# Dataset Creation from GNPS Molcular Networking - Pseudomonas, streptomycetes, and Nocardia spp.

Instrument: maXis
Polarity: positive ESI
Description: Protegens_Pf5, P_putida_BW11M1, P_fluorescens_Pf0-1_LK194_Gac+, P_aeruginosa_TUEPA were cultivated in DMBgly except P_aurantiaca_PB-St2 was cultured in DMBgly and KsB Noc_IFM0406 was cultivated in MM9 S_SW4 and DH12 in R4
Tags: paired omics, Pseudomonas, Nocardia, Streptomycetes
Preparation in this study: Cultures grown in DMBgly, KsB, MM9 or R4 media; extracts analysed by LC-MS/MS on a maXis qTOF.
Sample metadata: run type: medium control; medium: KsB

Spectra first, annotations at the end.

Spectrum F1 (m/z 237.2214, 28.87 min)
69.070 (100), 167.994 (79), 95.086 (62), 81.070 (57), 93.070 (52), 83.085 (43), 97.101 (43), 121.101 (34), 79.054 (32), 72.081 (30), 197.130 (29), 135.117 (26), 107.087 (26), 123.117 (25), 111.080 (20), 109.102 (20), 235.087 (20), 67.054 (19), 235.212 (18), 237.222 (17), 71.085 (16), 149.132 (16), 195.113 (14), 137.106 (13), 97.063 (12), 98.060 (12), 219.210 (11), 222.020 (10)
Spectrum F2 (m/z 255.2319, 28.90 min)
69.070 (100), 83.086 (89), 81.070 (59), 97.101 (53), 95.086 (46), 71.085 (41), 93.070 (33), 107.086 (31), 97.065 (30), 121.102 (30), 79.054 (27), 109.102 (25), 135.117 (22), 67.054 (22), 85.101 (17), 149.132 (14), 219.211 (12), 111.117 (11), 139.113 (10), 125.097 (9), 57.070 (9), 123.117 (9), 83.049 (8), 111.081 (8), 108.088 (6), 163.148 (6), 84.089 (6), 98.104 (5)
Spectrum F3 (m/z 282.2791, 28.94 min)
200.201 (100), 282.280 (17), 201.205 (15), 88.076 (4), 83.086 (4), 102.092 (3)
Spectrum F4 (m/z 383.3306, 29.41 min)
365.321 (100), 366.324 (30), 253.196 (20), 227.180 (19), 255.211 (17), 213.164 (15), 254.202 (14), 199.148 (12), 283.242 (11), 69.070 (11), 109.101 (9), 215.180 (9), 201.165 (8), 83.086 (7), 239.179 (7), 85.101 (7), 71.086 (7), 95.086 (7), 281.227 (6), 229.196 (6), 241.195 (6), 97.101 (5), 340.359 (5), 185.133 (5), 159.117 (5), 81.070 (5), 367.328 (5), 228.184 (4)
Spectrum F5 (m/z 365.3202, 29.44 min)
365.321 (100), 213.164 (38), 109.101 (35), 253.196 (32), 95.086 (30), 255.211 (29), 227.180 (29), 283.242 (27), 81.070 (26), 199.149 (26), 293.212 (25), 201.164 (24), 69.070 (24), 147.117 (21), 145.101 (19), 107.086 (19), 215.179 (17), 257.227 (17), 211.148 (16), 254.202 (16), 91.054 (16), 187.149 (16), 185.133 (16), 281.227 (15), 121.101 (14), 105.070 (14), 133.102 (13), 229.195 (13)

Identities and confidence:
F1 (237.2214): Main product ions: 95.086 C7H11+, 81.070 C6H9+, 69.070 C5H9+. Composition C16H29O+; not identified further. Confidence 1.00.
F2 (255.2319): Composition C16H31O2+; not identified further. Class: Fatty Acyls.
F3 (282.2791): Peaks explained: 200.201 C12H26NO+, 88.076 C4H10NO+. C18H36NO+; most likely C18H35NO as [M+H]+. No structure assigned. Confidence 0.99.
Structure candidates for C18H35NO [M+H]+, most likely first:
- N-cyclohexyldodecanamide, CCCCCCCCCCCC(=O)NC1CCCCC1: 0.46
- other: 0.54
F4 (383.3306): C27H43O+; most likely C27H46O3 as [M+H-2H2O]+. No structure assigned. Class: Steroids and steroid derivatives.
F5 (365.3202): Composition C27H41+; not identified further. Another ion of the same compound would help confirm this. Confidence 0.97.
